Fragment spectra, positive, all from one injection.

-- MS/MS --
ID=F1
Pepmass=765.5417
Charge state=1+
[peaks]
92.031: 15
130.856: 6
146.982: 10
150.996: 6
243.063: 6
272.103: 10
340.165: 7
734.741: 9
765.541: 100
Unassigned. Retention 1532 s.

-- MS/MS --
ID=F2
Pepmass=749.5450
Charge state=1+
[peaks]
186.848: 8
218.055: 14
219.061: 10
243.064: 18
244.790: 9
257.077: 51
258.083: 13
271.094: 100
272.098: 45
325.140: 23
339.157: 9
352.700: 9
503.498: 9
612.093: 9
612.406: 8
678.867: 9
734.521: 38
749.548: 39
Unassigned. Retention 1635 s.

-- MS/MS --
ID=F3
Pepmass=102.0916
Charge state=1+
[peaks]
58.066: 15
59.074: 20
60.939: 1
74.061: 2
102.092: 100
Ion formula C5H12NO+; adduct and structure open. Likely class: Organonitrogen compounds. Confidence 0.97. Retention 1640 s.
Peaks:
m/z 58.066 C3H8N+
m/z 74.061 C3H8NO+
m/z 102.092 precursor

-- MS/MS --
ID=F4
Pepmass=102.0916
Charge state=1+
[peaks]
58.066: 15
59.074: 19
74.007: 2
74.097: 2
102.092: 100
Ion formula C5H12NO+; adduct and structure open. Confidence 0.97. Retention 1657 s.
Peaks:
m/z 58.066 C3H8N+
m/z 74.097 C4H12N+
m/z 102.092 precursor

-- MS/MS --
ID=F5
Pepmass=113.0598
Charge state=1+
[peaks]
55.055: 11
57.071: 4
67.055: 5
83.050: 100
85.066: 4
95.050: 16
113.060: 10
Ion formula C6H9O2+; adduct and structure open. Confidence 0.97. Retention 1606 s.
Peaks:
m/z 55.055 C4H7+
m/z 67.055 C5H7+
m/z 83.050 C5H7O+
m/z 85.066 C5H9O+
m/z 95.050 C6H7O+
m/z 113.060 precursor

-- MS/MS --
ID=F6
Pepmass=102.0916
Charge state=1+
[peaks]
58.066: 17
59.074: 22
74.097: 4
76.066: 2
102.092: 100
Ion formula C5H12NO+; adduct and structure open. Likely class: Organonitrogen compounds. Confidence 0.97. Retention 1559 s.
Peaks:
m/z 58.066 C3H8N+
m/z 74.097 C4H12N+
m/z 102.092 precursor

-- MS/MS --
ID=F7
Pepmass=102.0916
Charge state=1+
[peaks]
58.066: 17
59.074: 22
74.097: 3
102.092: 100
Ion formula C5H12NO+; adduct and structure open. Likely class: Organonitrogen compounds. Confidence 0.97. Retention 1671 s.
Peaks:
m/z 58.066 C3H8N+
m/z 74.097 C4H12N+
m/z 102.092 precursor

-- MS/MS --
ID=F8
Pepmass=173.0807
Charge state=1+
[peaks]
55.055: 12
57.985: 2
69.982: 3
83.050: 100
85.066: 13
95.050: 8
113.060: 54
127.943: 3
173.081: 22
Ion formula C8H13O4+; adduct and structure open. Confidence 1.00. Retention 1632 s.
Peaks:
m/z 55.055 C4H7+
m/z 83.050 C5H7O+
m/z 85.066 C5H9O+
m/z 95.050 C6H7O+
m/z 113.060 C6H9O2+
m/z 173.081 precursor
Chance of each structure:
(2-formyloxan-3-yl) acetate, CC(=O)OC1CCCOC1C=O as [M+H]+, p=7%
[3-hydroxy-2-(hydroxymethyl)oxan-4-yl] acetate, CC(=O)OC1CCOC(CO)C1O as [M+H-H2O]+, p=4%
(4,5-dihydroxy-2-methyloxan-3-yl) acetate, CC(=O)OC1C(C)OCC(O)C1O as [M+H-H2O]+, p=3%
other, p=86%

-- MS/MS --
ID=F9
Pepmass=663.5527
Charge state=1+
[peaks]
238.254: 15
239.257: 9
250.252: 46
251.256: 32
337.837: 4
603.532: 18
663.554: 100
Unassigned. Retention 1593 s.

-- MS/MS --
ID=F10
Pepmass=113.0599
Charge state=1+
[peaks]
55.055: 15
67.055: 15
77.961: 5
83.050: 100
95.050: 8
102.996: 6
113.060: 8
Ion formula C6H9O2+; adduct and structure open. Confidence 0.97. Retention 1583 s.
Peaks:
m/z 55.055 C4H7+
m/z 67.055 C5H7+
m/z 83.050 C5H7O+
m/z 95.050 C6H7O+
m/z 113.060 precursor

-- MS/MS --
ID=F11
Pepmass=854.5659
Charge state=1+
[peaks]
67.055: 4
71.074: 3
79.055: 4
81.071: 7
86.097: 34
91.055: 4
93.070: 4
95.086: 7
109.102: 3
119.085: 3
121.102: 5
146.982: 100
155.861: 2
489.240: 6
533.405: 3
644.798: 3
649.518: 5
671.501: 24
Likely formula C48H82NO8P ([M+Na]+, ion C48H82NNaO8P+). Likely class: Glycerophospholipids. Confidence 0.91. Retention 1678 s.
Peaks:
m/z 67.055 C5H7+
m/z 81.071 C6H9+
m/z 86.097 C5H12N+
m/z 91.055 C7H7+
m/z 93.070 C7H9+
m/z 95.086 C7H11+
m/z 121.102 C9H13+
m/z 146.982 C2H5NaO4P+
m/z 489.240 C25H39NaO6P+

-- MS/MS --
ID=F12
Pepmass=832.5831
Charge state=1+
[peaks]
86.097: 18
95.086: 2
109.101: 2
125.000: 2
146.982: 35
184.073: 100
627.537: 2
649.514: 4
Likely formula C48H82NO8P ([M+H]+, ion C48H83NO8P+). Confidence 0.96. Retention 1556 s.
Peaks:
m/z 86.097 C5H12N+
m/z 184.073 C5H15NO4P+

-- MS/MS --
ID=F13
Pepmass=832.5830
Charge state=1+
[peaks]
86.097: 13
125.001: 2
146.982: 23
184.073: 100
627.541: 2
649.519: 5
Likely formula C48H82NO8P ([M+H]+, ion C48H83NO8P+). Likely class: Glycerophospholipids. Confidence 0.97. Retention 1675 s.
Peaks:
m/z 86.097 C5H12N+
m/z 184.073 C5H15NO4P+
m/z 649.519 C36H74O7P+

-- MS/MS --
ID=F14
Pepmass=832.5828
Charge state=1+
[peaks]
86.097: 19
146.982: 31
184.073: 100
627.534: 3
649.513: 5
Likely formula C48H82NO8P ([M+H]+, ion C48H83NO8P+). Likely class: Glycerophospholipids. Confidence 0.96. Retention 1653 s.
Peaks:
m/z 86.097 C5H12N+
m/z 184.073 C5H15NO4P+

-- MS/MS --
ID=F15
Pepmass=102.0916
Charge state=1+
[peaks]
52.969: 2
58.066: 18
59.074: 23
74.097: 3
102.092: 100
Ion formula C5H12NO+; adduct and structure open. Confidence 0.97. Retention 1626 s.
Peaks:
m/z 58.066 C3H8N+
m/z 74.097 C4H12N+
m/z 102.092 precursor

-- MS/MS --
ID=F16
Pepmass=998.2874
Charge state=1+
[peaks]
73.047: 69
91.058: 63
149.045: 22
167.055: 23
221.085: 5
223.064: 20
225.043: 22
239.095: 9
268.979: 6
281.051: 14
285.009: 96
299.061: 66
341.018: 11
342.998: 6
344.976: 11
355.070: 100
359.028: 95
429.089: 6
Not annotated. Retention 1568 s.

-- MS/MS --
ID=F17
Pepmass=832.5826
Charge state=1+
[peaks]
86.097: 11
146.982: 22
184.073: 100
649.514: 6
Likely formula C48H82NO8P ([M+H]+, ion C48H83NO8P+). Confidence 0.97. Retention 1624 s.
Peaks:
m/z 86.097 C5H12N+
m/z 184.073 C5H15NO4P+

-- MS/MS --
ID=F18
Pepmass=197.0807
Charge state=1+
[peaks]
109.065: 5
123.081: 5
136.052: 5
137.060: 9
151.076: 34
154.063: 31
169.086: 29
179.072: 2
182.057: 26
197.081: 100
Likely formula C10H12O4 ([M+H]+, ion C10H13O4+). Confidence 0.98. Retention 1652 s.
Peaks:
m/z 109.065 C7H9O+
m/z 123.081 C8H11O+
m/z 136.052 C8H8O2+•
m/z 137.060 C8H9O2+
m/z 151.076 C9H11O2+
m/z 154.063 C8H10O3+•
m/z 169.086 C9H13O3+
m/z 182.057 C9H10O4+•
m/z 197.081 precursor
Chance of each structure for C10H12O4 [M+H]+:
2,6-dimethoxy-3,5-dimethylcyclohexa-2,5-diene-1,4-dione, COC1=C(C)C(=O)C(C)=C(OC)C1=O, p=7%
Aurantiogliocladin, COC1=C(OC)C(=O)C(C)=C(C)C1=O, p=5%
4,5-dimethoxy-3,6-dimethylcyclohexa-3,5-diene-1,2-dione, COC1=C(C)C(=O)C(=O)C(C)=C1OC, p=4%
other, p=84%

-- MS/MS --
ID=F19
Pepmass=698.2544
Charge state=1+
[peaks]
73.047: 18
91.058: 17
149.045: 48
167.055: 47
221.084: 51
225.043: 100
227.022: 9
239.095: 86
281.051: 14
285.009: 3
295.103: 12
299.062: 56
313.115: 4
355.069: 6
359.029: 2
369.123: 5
Unknown. Retention 1653 s.

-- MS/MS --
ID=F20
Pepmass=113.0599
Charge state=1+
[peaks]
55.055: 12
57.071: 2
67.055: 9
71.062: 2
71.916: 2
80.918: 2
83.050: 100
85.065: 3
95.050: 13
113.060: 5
Ion formula C6H9O2+; adduct and structure open. Confidence 0.97. Retention 1631 s.
Peaks:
m/z 55.055 C4H7+
m/z 67.055 C5H7+
m/z 83.050 C5H7O+
m/z 95.050 C6H7O+
m/z 113.060 precursor

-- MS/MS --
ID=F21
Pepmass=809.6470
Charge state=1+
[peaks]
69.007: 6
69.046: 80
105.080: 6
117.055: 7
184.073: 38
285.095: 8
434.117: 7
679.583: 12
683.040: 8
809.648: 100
No annotation. Retention 1633 s.

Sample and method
Species: Caenorhabditis elegans
Instrument: Q Exactive HF
This injection: material: spent medium (exo-metabolome); genotype: wild type (N2); method: MS2 acquisition: top5
Study: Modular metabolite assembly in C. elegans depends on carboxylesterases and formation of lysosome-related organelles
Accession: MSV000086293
